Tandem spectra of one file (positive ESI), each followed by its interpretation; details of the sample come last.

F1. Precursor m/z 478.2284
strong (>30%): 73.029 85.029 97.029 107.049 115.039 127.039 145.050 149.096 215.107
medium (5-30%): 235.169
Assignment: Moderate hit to 4-(4-Hydroxyphenyl)-2-butanyl 6-O-[(4xi)-alpha-L-threo-pentofuranosyl]-beta-D-glucopyranoside, CC(CCc1ccc(O)cc1)OC1OC(COC2OC(CO)C(O)C2O)C(O)C(O)C1O; C21H32O11 as [M+NH4]+. The formula is firmer than the structure. Belongs to Lipids and lipid-like molecules > Fatty Acyls. RT = 243 s.
Assigned peaks: 73.029 C3H5O2+; 85.029 C4H5O2+; 97.029 C5H5O2+; 107.049 C7H7O+; 115.039 C5H7O3+; 127.039 C6H7O3+; 145.050 C6H9O4+; 149.096 C10H13O+; 215.107 C14H15O2+

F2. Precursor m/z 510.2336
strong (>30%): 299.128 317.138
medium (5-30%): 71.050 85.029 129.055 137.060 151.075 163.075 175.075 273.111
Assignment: Tentative: Massonianoside B (C25H32O10, [M+NH4]+), COc1cc(C2Oc3c(O)cc(CCCO)cc3C2CO)ccc1OC1OC(C)C(O)C(O)C1O, or a close isomer. Compound class: 2-arylbenzofuran flavonoids. RT = 244 s.
Assigned peaks: 71.050 C4H7O+; 85.029 C4H5O2+; 129.055 C6H9O3+; 137.060 C8H9O2+; 151.075 C9H11O2+; 163.075 C10H11O2+; 175.075 C11H11O2+; 299.128 C18H19O4+; 317.138 C18H21O5+

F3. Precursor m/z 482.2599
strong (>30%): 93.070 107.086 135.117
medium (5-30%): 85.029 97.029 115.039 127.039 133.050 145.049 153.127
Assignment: Likely formula C21H36O11 ([M+NH4]+, ion C21H40NO11+). Class: Prenol lipids. Confidence 1.00. RT = 244 s.
Assigned peaks: 85.029 C4H5O2+; 93.070 C7H9+; 97.029 C5H5O2+; 107.086 C8H11+; 115.039 C5H7O3+; 127.039 C6H7O3+; 133.050 C5H9O4+; 135.117 C10H15+; 145.049 C6H9O4+; 153.127 C10H17O+

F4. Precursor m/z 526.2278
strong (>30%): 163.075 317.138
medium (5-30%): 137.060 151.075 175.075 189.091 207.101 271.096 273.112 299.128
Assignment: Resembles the [M+NH4]+ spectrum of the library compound (COc1ccc(C2Oc3c(OC)cc(CCCO)cc3C2COC2OC(CO)C(O)C(O)C2O)cc1OC, m/z 554.2596); the precursor differs by -C2H4. That gives C25H32O11 ([M+NH4]+). The scaffold is a hypothesis. RT = 244 s.
Assigned peaks: 137.060 C8H9O2+; 151.075 C9H11O2+; 163.075 C10H11O2+; 175.075 C11H11O2+; 189.091 C12H13O2+; 207.101 C12H15O3+; 271.096 C16H15O4+; 273.112 C16H17O4+; 299.128 C18H19O4+; 317.138 C18H21O5+

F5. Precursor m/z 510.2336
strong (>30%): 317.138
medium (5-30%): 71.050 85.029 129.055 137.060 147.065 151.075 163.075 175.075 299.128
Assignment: Tentative: Massonianoside B (C25H32O10, [M+NH4]+), c1c(CCCO)cc2c(c1O)OC(c1ccc(OC3OC(C)C(O)C(O)C3O)c(OC)c1)C2CO, or a close isomer. Class: 2-arylbenzofuran flavonoids. RT = 245 s.
Assigned peaks: 71.050 C4H7O+; 85.029 C4H5O2+; 129.055 C6H9O3+; 137.060 C8H9O2+; 147.065 C6H11O4+; 151.075 C9H11O2+; 163.075 C10H11O2+; 175.075 C11H11O2+; 299.128 C18H19O4+; 317.138 C18H21O5+

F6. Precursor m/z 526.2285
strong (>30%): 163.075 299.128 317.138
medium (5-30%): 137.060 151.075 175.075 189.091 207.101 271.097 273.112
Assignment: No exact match. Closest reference: a known compound, COc1ccc(C2Oc3c(OC)cc(CCCO)cc3C2COC2OC(CO)C(O)C(O)C2O)cc1OC ([M+NH4]+ 554.2596), shifted by -28.0313 (-C2H4). Formula C25H32O11, [M+NH4]+. The link is tentative. RT = 245 s.
Assigned peaks: 137.060 C8H9O2+; 151.075 C9H11O2+; 163.075 C10H11O2+; 175.075 C11H11O2+; 189.091 C12H13O2+; 207.101 C12H15O3+; 271.097 C16H15O4+; 273.112 C16H17O4+; 299.128 C18H19O4+; 317.138 C18H21O5+

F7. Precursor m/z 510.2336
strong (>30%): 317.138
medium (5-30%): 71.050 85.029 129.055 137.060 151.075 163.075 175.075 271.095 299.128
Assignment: Level 3: C25H32O10 | [M+NH4]+ | Massonianoside B or isomer | c1(CCCO)cc(O)c2c(c1)C(CO)C(c1ccc(OC3OC(C)C(O)C(O)C3O)c(OC)c1)O2. Compound class: Phenylpropanoids and polyketides > 2-arylbenzofuran flavonoids. RT = 249 s.
Assigned peaks: 71.050 C4H7O+; 85.029 C4H5O2+; 129.055 C6H9O3+; 137.060 C8H9O2+; 151.075 C9H11O2+; 163.075 C10H11O2+; 175.075 C11H11O2+; 271.095 C16H15O4+; 299.128 C18H19O4+; 317.138 C18H21O5+

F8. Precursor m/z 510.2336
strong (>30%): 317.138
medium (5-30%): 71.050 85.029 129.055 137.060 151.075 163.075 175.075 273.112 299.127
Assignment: Tentative: Massonianoside B (C25H32O10, [M+NH4]+), COc1cc(C2Oc3c(O)cc(CCCO)cc3C2CO)ccc1OC1OC(C)C(O)C(O)C1O, or a close isomer. Belongs to 2-arylbenzofuran flavonoids. RT = 250 s.
Assigned peaks: 71.050 C4H7O+; 85.029 C4H5O2+; 129.055 C6H9O3+; 137.060 C8H9O2+; 151.075 C9H11O2+; 163.075 C10H11O2+; 175.075 C11H11O2+; 273.112 C16H17O4+; 299.127 C18H19O4+; 317.138 C18H21O5+

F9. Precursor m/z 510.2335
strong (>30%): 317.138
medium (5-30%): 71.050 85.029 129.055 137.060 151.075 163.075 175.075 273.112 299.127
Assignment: Formula C25H32O10, ion [M+NH4]+. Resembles Massonianoside B (C1(Oc2ccc(C3Oc4c(O)cc(CCCO)cc4C3CO)cc2OC)OC(C)C(O)C(O)C1O) but not peak for peak; possibly an isomer. Belongs to Phenylpropanoids and polyketides / 2-arylbenzofuran flavonoids. RT = 251 s.
Assigned peaks: 71.050 C4H7O+; 85.029 C4H5O2+; 129.055 C6H9O3+; 137.060 C8H9O2+; 151.075 C9H11O2+; 163.075 C10H11O2+; 175.075 C11H11O2+; 273.112 C16H17O4+; 299.127 C18H19O4+; 317.138 C18H21O5+

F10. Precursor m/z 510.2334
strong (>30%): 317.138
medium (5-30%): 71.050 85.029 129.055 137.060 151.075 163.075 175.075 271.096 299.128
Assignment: Level 3: C25H32O10 | [M+NH4]+ | Massonianoside B or isomer | COc1cc(C2Oc3c(O)cc(CCCO)cc3C2CO)ccc1OC1OC(C)C(O)C(O)C1O. Compound class: Phenylpropanoids and polyketides / 2-arylbenzofuran flavonoids. RT = 252 s.
Assigned peaks: 71.050 C4H7O+; 85.029 C4H5O2+; 129.055 C6H9O3+; 137.060 C8H9O2+; 151.075 C9H11O2+; 163.075 C10H11O2+; 175.075 C11H11O2+; 271.096 C16H15O4+; 299.128 C18H19O4+; 317.138 C18H21O5+

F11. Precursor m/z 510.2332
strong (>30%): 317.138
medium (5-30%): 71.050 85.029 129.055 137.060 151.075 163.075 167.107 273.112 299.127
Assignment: C25H32O10, [M+NH4]+: Massonianoside B or an isomer (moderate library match). OC1C(C)OC(Oc2ccc(C3Oc4c(O)cc(CCCO)cc4C3CO)cc2OC)C(O)C1O. Belongs to Phenylpropanoids and polyketides > 2-arylbenzofuran flavonoids. RT = 253 s.
Assigned peaks: 71.050 C4H7O+; 85.029 C4H5O2+; 129.055 C6H9O3+; 137.060 C8H9O2+; 151.075 C9H11O2+; 163.075 C10H11O2+; 273.112 C16H17O4+; 299.127 C18H19O4+; 317.138 C18H21O5+

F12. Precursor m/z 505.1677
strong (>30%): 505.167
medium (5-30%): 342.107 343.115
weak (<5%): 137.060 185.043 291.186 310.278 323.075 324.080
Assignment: Likely formula C23H30O11 ([M+Na]+, ion C23H30NaO11+). Class: Stilbenes. Confidence 0.98. RT = 254 s.
Assigned peaks: 137.060 C8H9O2+; 185.043 C6H10NaO5+; 342.107 C17H19NaO6+•; 343.115 C17H20NaO6+; 505.167 C23H30NaO11+ precursor

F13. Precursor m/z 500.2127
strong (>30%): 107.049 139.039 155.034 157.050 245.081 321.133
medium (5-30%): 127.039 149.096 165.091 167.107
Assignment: Likely formula C23H30O11 ([M+NH4]+, ion C23H34NO11+). Confidence 0.95. RT = 255 s.
Assigned peaks: 107.049 C7H7O+; 127.039 C6H7O3+; 139.039 C7H7O3+; 149.096 C10H13O+; 155.034 C7H7O4+; 157.050 C7H9O4+; 165.091 C10H13O2+; 167.107 C10H15O2+; 245.081 C14H13O4+; 321.133 C17H21O6+

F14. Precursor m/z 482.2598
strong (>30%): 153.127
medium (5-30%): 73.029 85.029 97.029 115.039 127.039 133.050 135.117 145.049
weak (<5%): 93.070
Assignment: Likely formula C21H36O11 ([M+NH4]+, ion C21H40NO11+). Confidence 0.98. RT = 256 s.
Assigned peaks: 73.029 C3H5O2+; 85.029 C4H5O2+; 93.070 C7H9+; 97.029 C5H5O2+; 115.039 C5H7O3+; 127.039 C6H7O3+; 133.050 C5H9O4+; 135.117 C10H15+; 145.049 C6H9O4+; 153.127 C10H17O+

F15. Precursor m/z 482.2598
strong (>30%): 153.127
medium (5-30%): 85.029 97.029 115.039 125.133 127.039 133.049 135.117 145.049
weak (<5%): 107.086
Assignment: Likely formula C21H36O11 ([M+NH4]+, ion C21H40NO11+). Confidence 0.98. RT = 257 s.
Assigned peaks: 85.029 C4H5O2+; 97.029 C5H5O2+; 107.086 C8H11+; 115.039 C5H7O3+; 125.133 C9H17+; 127.039 C6H7O3+; 133.049 C5H9O4+; 135.117 C10H15+; 145.049 C6H9O4+; 153.127 C10H17O+

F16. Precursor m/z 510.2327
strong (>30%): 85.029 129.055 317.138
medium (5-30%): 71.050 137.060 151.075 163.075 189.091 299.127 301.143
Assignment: Massonianoside B, COc1cc(C2Oc3c(O)cc(CCCO)cc3C2CO)ccc1OC1OC(C)C(O)C(O)C1O or a close isomer (C25H32O10, [M+NH4]+). Confidence 0.91. RT = 259 s.
Structure candidates for C25H32O10 [M+NH4]+, most likely first: Massonianoside B, COc1cc(C2Oc3c(O)cc(CCCO)cc3C2CO)ccc1OC1OC(C)C(O)C(O)C1O, p=0.42; COc1cc(C2Oc3c(O)cc(CCCO)cc3C2COC2OC(C)C(O)C(O)C2O)ccc1O, p=0.06; none of these, p=0.52
Assigned peaks: 71.050 C4H7O+; 85.029 C4H5O2+; 129.055 C6H9O3+; 137.060 C8H9O2+; 151.075 C9H11O2+; 163.075 C10H11O2+; 189.091 C12H13O2+; 299.127 C18H19O4+; 301.143 C18H21O4+; 317.138 C18H21O5+

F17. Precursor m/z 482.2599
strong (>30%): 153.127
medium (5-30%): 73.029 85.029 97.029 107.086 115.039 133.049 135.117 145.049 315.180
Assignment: Likely formula C21H36O11 ([M+NH4]+, ion C21H40NO11+). Confidence 0.95. RT = 261 s.
Structure candidates for C21H36O11 [M+NH4]+, most likely first: C=CC1(C)CCC(C(C)(C)OC2OC(COC3OCC(O)(CO)C3O)C(O)C(O)C2O)O1, p=0.13; CC1(C)C2CCC(O)(COC3OC(COC4OCC(O)(CO)C4O)C(O)C(O)C3O)C1C2, p=0.04; CC1(C)OC2(C)CCC1CC2OC1OC(COC2OCC(O)(CO)C2O)C(O)C(O)C1O, p=0.04; Linalool oxide D 3-[apiosyl-(1->6)-glucoside], C=CC1(C)CCC(OC2OC(COC3OCC(O)(CO)C3O)C(O)C(O)C2O)C(C)(C)O1, p=0.04; none of these, p=0.75
Assigned peaks: 73.029 C3H5O2+; 85.029 C4H5O2+; 97.029 C5H5O2+; 107.086 C8H11+; 115.039 C5H7O3+; 133.049 C5H9O4+; 135.117 C10H15+; 145.049 C6H9O4+; 153.127 C10H17O+; 315.180 C16H27O6+

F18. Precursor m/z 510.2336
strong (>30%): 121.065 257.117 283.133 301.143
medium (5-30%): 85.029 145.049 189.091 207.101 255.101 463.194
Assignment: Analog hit: a known compound | COc1ccc(C2Oc3c(OC)cc(CCCO)cc3C2COC2OC(CO)C(O)C(O)C2O)cc1OC | [M+NH4]+ | delta -44.0262 | -C2H4O. So [M+NH4]+ of C25H32O10. Treat the relationship as a lead only. RT = 262 s.
Assigned peaks: 85.029 C4H5O2+; 121.065 C8H9O+; 189.091 C12H13O2+; 207.101 C12H15O3+; 255.101 C16H15O3+; 257.117 C16H17O3+; 283.133 C18H19O3+; 301.143 C18H21O4+

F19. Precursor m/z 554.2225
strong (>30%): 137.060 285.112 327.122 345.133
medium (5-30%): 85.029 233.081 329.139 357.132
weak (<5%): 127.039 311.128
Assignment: Likely formula C26H32O12 ([M+NH4]+, ion C26H36NO12+). Class: 2-arylbenzofuran flavonoids. Confidence 0.97. RT = 266 s.
Assigned peaks: 85.029 C4H5O2+; 137.060 C8H9O2+; 233.081 C13H13O4+; 285.112 C17H17O4+; 327.122 C19H19O5+; 329.139 C19H21O5+; 345.133 C19H21O6+; 357.132 C20H21O6+

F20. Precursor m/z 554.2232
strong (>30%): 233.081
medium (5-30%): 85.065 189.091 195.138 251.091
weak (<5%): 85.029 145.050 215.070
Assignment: Likely formula C26H32O12 ([M+NH4]+, ion C26H36NO12+). Class: Lignan glycosides. Confidence 0.97. RT = 269 s.
Assigned peaks: 85.029 C4H5O2+; 85.065 C5H9O+; 189.091 C12H13O2+; 195.138 C12H19O2+; 233.081 C13H13O4+; 251.091 C13H15O5+

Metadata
Source: Pinus strobus
MS platform: Orbitrap Fusion
Sample: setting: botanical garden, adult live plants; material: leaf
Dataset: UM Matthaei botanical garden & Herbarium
Tags: Plant peptides
